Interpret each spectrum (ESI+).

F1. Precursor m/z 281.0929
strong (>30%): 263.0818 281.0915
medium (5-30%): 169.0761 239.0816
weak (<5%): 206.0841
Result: The ion is C16H13N2O3+. RT 7.1 min.
Assigned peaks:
169.0761 = C11H9N2+
239.0816 = C14H11N2O2+
263.0818 = C16H11N2O2+
281.0915 = C16H13N2O3+ precursor

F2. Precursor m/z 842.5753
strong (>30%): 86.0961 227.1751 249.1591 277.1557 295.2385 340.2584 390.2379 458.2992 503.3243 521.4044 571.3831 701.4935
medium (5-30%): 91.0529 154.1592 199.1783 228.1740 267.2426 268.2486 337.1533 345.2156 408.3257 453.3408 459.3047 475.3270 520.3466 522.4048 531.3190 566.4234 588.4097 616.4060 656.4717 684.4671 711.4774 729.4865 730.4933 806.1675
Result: Ion C45H76N7O8+, likely [M+H]+ of C45H75N7O8; structure open. Class: Carboxylic acids and derivatives. RT 7.5 min.
Assigned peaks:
86.0961 = C5H12N+
91.0529 = C7H7+
154.1592 = C10H20N+
227.1751 = C12H23N2O2+
228.1740 = C16H22N+
249.1591 = C14H21N2O2+
267.2426 = C16H31N2O+
268.2486 = C14H30N5+
295.2385 = C17H31N2O2+
337.1533 = C20H21N2O3+
340.2584 = C18H34N3O3+
345.2156 = C20H29N2O3+
531.3190 = C28H43N4O6+
616.4060 = C33H54N5O6+
729.4865 = C39H65N6O7+
730.4933 = C41H68N3O8+

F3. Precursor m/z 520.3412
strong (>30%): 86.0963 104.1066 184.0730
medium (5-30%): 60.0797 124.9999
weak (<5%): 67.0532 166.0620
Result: Level 3: LPC 18:2 | C26H50NO7P | [M+H]+. RT 7.1 min.
Assigned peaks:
60.0797 = C3H10N+
67.0532 = C5H7+
86.0963 = C5H12N+
104.1066 = C5H14NO+
124.9999 = C2H6O4P+
166.0620 = C5H13NO3P+
184.0730 = C5H15NO4P+

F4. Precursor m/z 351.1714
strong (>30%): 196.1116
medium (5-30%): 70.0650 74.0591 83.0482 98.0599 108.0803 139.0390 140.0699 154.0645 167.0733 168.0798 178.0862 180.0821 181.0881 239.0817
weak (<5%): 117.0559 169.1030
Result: Ion C21H23N2O3+, likely [M+H]+ of C21H22N2O3; structure open. RT 7.8 min.
Assigned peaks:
70.0650 = C4H8N+
74.0591 = C3H8NO+
83.0482 = C5H7O+
98.0599 = C5H8NO+
108.0803 = C7H10N+
139.0390 = C7H7O3+
140.0699 = C7H10NO2+
154.0645 = C11H8N+
167.0733 = C12H9N+•
168.0798 = C12H10N+
178.0862 = C10H12NO2+
181.0881 = C13H11N+•
196.1116 = C14H14N+
239.0817 = C14H11N2O2+

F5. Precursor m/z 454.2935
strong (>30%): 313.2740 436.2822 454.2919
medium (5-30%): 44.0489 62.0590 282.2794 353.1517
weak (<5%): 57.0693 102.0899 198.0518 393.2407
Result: Fragments are those of a lysophosphatidylethanolamine. Mass fits LPE 16:0, C21H44NO7P, as [M+H]+. The spectrum gives chain length, not branching or attachment site. RT 7.2 min.
Assigned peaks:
44.0489 = C2H6N+
57.0693 = C4H9+
62.0590 = C2H8NO+
102.0899 = C5H12NO+
198.0518 = C5H13NO5P+
282.2794 = C18H36NO+
313.2740 = C19H37O3+
393.2407 = C19H38O6P+
436.2822 = C21H43NO6P+
454.2919 = C21H45NO7P+ precursor

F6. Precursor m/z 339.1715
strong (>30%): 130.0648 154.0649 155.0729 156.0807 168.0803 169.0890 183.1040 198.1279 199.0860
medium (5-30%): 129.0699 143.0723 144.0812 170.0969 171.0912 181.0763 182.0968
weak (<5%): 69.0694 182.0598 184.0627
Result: Ion C20H23N2O3+, likely [M+H]+ of C20H22N2O3; structure open. RT 7.1 min.
Structure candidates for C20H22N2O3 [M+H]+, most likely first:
CC(=O)C1=C(O)C(Cc2c[nH]c3cccc(CC=C(C)C)c23)N=C1O: 0.30
CC(O)=C1C(=O)C2C3C4CNc5cccc(c54)CC3C(C)(C)N2C1=O: 0.15
CC(=O)C1=C(O)C2c3c[nH]c4cccc(c34)CC2C(C)(C)N(C)C1=O: 0.06
other: 0.49
Assigned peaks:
69.0694 = C5H9+
129.0699 = C10H9+
130.0648 = C9H8N+
143.0723 = C10H9N+•
144.0812 = C10H10N+
154.0649 = C11H8N+
155.0729 = C11H9N+•
156.0807 = C11H10N+
168.0803 = C12H10N+
169.0890 = C12H11N+•
170.0969 = C12H12N+
181.0763 = C12H9N2+
182.0598 = C12H8NO+
182.0968 = C13H12N+
183.1040 = C13H13N+•
198.1279 = C14H16N+
199.0860 = C12H11N2O+

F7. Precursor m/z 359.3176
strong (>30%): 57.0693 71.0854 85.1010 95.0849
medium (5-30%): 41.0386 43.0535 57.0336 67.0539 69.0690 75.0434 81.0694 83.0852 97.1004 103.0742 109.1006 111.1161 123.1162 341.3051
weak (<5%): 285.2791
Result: Lipid MG 18:0 (C21H42O4, [M+H]+), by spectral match. The spectrum gives chain length, not branching or attachment site. Compound class: monoacylglycerol. RT 9.2 min.
Assigned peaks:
57.0336 = C3H5O+
57.0693 = C4H9+
67.0539 = C5H7+
69.0690 = C5H9+
71.0854 = C5H11+
75.0434 = C3H7O2+
81.0694 = C6H9+
83.0852 = C6H11+
85.1010 = C6H13+
95.0849 = C7H11+
97.1004 = C7H13+
109.1006 = C8H13+
111.1161 = C8H15+
123.1162 = C9H15+
341.3051 = C21H41O3+

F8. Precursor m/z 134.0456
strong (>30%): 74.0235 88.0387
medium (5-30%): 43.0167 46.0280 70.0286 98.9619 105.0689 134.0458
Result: [M+H]+ of Aspartic acid (C4H7NO4); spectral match. C(N)(CC(=O)O)C(=O)O. (Organic acids and derivatives > Carboxylic acids and derivatives). RT 8.4 min.
Assigned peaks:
43.0167 = C2H3O+
46.0280 = CH4NO+
70.0286 = C3H4NO+
74.0235 = C2H4NO2+
88.0387 = C3H6NO2+
134.0458 = C4H8NO4+ precursor

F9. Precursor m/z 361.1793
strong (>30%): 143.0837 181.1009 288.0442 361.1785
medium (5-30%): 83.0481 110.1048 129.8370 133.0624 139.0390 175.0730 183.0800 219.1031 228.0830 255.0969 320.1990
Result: The ion is C22H26NaO3+. Another ion of the same compound would help confirm this. RT 9.0 min.
Assigned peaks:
83.0481 = C5H7O+
133.0624 = C7H10NaO+
139.0390 = C7H7O3+
175.0730 = C9H12NaO2+
181.1009 = C14H13+
183.0800 = C13H11O+
255.0969 = C14H16NaO3+
361.1785 = C22H26NaO3+ precursor

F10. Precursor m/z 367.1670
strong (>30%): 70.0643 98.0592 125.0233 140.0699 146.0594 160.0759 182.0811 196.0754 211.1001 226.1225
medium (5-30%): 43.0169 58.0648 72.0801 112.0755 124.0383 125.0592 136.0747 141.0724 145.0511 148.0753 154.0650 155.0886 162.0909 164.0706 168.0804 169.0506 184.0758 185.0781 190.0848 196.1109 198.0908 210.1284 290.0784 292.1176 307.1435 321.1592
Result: Ion C21H23N2O4+, likely [M+H]+ of C21H22N2O4; structure open. RT 7.3 min.
Assigned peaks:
43.0169 = C2H3O+
58.0648 = C3H8N+
70.0643 = C4H8N+
72.0801 = C4H10N+
98.0592 = C5H8NO+
112.0755 = C6H10NO+
124.0383 = C6H6NO2+
125.0233 = C6H5O3+
125.0592 = C7H9O2+
136.0747 = C8H10NO+
140.0699 = C7H10NO2+
146.0594 = C9H8NO+
148.0753 = C9H10NO+
154.0650 = C11H8N+
160.0759 = C10H10NO+
162.0909 = C10H12NO+
164.0706 = C9H10NO2+
168.0804 = C12H10N+
169.0506 = C11H7NO+•
182.0811 = C9H12NO3+
184.0758 = C12H10NO+
190.0848 = C11H12NO2+
196.0754 = C13H10NO+
196.1109 = C14H14N+
198.0908 = C13H12NO+
210.1284 = C15H16N+
226.1225 = C15H16NO+
290.0784 = C18H12NO3+
307.1435 = C19H19N2O2+
321.1592 = C20H21N2O2+

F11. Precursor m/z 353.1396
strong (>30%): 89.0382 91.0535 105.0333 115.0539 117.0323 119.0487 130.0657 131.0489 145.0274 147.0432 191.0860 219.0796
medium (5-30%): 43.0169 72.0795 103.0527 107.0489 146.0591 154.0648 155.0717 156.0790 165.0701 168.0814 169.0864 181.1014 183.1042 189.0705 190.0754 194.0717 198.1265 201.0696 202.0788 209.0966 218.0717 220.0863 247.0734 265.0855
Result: Ion C21H21O5+, likely [M+H]+ of C21H20O5; structure open. RT 7.5 min.
Assigned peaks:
43.0169 = C2H3O+
89.0382 = C7H5+
91.0535 = C7H7+
103.0527 = C8H7+
105.0333 = C7H5O+
107.0489 = C7H7O+
115.0539 = C9H7+
117.0323 = C8H5O+
119.0487 = C8H7O+
131.0489 = C9H7O+
145.0274 = C9H5O2+
147.0432 = C9H7O2+
165.0701 = C13H9+
169.0864 = C9H13O3+
181.1014 = C14H13+
189.0705 = C15H9+
191.0860 = C15H11+
194.0717 = C14H10O+•
201.0696 = C16H9+
209.0966 = C15H13O+
218.0717 = C16H10O+•
219.0796 = C16H11O+
247.0734 = C17H11O2+
265.0855 = C17H13O3+

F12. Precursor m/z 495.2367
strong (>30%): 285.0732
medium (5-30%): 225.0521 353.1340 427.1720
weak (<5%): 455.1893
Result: Ion C27H36NaO7+, likely [M+Na]+ of C27H36O7; structure open. Class: Furofurans. RT 6.9 min.
Structure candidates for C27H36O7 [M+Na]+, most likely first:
Avertoxin A, CCC1OC2OC(C=CC=CC=Cc3oc(=O)cc(OCC=C(C)C)c3C)C(O)C2(C)C1(C)O: 0.50
C=CC(C)(C)Oc1ccc(C=CC(OC)=C(C)C(=COC)C(=O)OC)cc1OCC1OC1(C)C: 0.06
other: 0.44
Assigned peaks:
225.0521 = C12H10NaO3+
353.1340 = C19H22NaO5+
427.1720 = C22H28NaO7+

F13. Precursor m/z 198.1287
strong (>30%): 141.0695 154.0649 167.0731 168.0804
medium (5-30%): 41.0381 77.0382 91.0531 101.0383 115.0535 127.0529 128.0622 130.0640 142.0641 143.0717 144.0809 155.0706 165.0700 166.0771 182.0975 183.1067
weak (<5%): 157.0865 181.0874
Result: The ion is C14H16N+. RT 7.1 min.
Assigned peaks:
41.0381 = C3H5+
77.0382 = C6H5+
91.0531 = C7H7+
101.0383 = C8H5+
115.0535 = C9H7+
127.0529 = C10H7+
130.0640 = C9H8N+
141.0695 = C11H9+
142.0641 = C10H8N+
144.0809 = C10H10N+
154.0649 = C11H8N+
168.0804 = C12H10N+

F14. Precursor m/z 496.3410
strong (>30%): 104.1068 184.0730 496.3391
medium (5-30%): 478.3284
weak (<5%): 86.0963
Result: lysophosphatidylcholine; LPC 16:0; C24H50NO7P; [M+H]+. The spectrum gives chain length, not branching or attachment site. RT 7.2 min.
Assigned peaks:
86.0963 = C5H12N+
104.1068 = C5H14NO+
184.0730 = C5H15NO4P+
478.3284 = C24H49NO6P+
496.3391 = C24H51NO7P+ precursor

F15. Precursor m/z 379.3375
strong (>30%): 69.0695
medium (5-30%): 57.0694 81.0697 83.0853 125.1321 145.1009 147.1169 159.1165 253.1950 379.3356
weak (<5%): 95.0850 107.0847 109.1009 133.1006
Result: The ion is C28H43+. Class: Steroids and steroid derivatives. RT 8.5 min.
Structure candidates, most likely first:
Ergosterol, CC(C)C(C)C=CC(C)C1CCC2C3=CC=C4CC(O)CCC4(C)C3CCC21C as [M+H-H2O]+: 0.26
CC(C)C(C)C=CC(C)C1CCC2C3C(O)C=C4CC(O)CCC4(C)C3CCC12C as [M+H-2H2O]+: 0.08
CC1=C(C=CC2=CCCC3(C)C2CCC3C(C)C=CC(C)C(C)C)CC(O)CC1 as [M+H-H2O]+: 0.04
ergosta-7,22-diene-3beta,6beta-diol, CC(C)C(C)C=CC(C)C1CCC2C3=CC(O)C4CC(O)CCC4(C)C3CCC21C as [M+H-2H2O]+: 0.03
other: 0.59
Assigned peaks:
57.0694 = C4H9+
69.0695 = C5H9+
81.0697 = C6H9+
83.0853 = C6H11+
95.0850 = C7H11+
107.0847 = C8H11+
109.1009 = C8H13+
125.1321 = C9H17+
133.1006 = C10H13+
145.1009 = C11H13+
147.1169 = C11H15+
159.1165 = C12H15+
253.1950 = C19H25+
379.3356 = C28H43+ precursor

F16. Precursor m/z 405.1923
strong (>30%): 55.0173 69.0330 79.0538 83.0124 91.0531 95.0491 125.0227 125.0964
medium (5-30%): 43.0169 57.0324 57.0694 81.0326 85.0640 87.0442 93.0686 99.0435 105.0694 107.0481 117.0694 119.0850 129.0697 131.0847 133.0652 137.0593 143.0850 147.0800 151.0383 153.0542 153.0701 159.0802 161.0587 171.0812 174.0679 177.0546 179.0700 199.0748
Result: The ion is C22H29O7+. May be an in-source fragment. RT 6.9 min.
Assigned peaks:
43.0169 = C2H3O+
55.0173 = C3H3O+
57.0324 = C3H5O+
57.0694 = C4H9+
69.0330 = C4H5O+
79.0538 = C6H7+
81.0326 = C5H5O+
83.0124 = C4H3O2+
85.0640 = C5H9O+
87.0442 = C4H7O2+
91.0531 = C7H7+
93.0686 = C7H9+
95.0491 = C6H7O+
99.0435 = C5H7O2+
105.0694 = C8H9+
107.0481 = C7H7O+
117.0694 = C9H9+
119.0850 = C9H11+
125.0227 = C6H5O3+
125.0964 = C8H13O+
129.0697 = C10H9+
131.0847 = C10H11+
133.0652 = C9H9O+
137.0593 = C8H9O2+
143.0850 = C11H11+
147.0800 = C10H11O+
151.0383 = C8H7O3+
153.0542 = C8H9O3+
153.0701 = C12H9+
159.0802 = C11H11O+
161.0587 = C10H9O2+
174.0679 = C11H10O2+•
177.0546 = C10H9O3+
179.0700 = C10H11O3+
199.0748 = C13H11O2+

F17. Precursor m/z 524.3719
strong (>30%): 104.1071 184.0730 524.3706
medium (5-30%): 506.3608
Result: Fragments are those of a lysophosphatidylcholine. Mass fits LPC 18:0, C26H54NO7P, as [M+H]+. The spectrum gives chain length, not branching or attachment site. RT 7.8 min.
Assigned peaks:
104.1071 = C5H14NO+
184.0730 = C5H15NO4P+
506.3608 = C26H53NO6P+
524.3706 = C26H55NO7P+ precursor

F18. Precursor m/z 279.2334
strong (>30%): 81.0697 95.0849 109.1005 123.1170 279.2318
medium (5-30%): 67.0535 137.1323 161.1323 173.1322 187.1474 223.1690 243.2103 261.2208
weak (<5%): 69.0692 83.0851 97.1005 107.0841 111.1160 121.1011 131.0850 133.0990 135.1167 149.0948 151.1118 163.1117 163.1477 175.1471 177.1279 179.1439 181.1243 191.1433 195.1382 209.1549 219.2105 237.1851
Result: Lipid FA 18:3 (C18H30O2, [M+H]+), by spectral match. Class: fatty acid. RT 8.5 min.
Assigned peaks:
67.0535 = C5H7+
69.0692 = C5H9+
81.0697 = C6H9+
83.0851 = C6H11+
95.0849 = C7H11+
97.1005 = C7H13+
107.0841 = C8H11+
109.1005 = C8H13+
121.1011 = C9H13+
123.1170 = C9H15+
131.0850 = C10H11+
135.1167 = C10H15+
137.1323 = C10H17+
149.0948 = C10H13O+
161.1323 = C12H17+
163.1117 = C11H15O+
163.1477 = C12H19+
177.1279 = C12H17O+
191.1433 = C13H19O+
195.1382 = C12H19O2+
223.1690 = C14H23O2+
243.2103 = C18H27+
261.2208 = C18H29O+
279.2318 = C18H31O2+ precursor

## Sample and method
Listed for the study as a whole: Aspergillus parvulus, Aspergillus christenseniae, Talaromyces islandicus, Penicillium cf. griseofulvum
Acquired on: 6545 Q-TOF LC/MS
Study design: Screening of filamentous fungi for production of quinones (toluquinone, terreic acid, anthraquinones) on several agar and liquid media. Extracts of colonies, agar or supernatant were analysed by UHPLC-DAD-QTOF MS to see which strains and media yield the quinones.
Data set: Production of fungal quinones - problems and prospects MS data
Keywords: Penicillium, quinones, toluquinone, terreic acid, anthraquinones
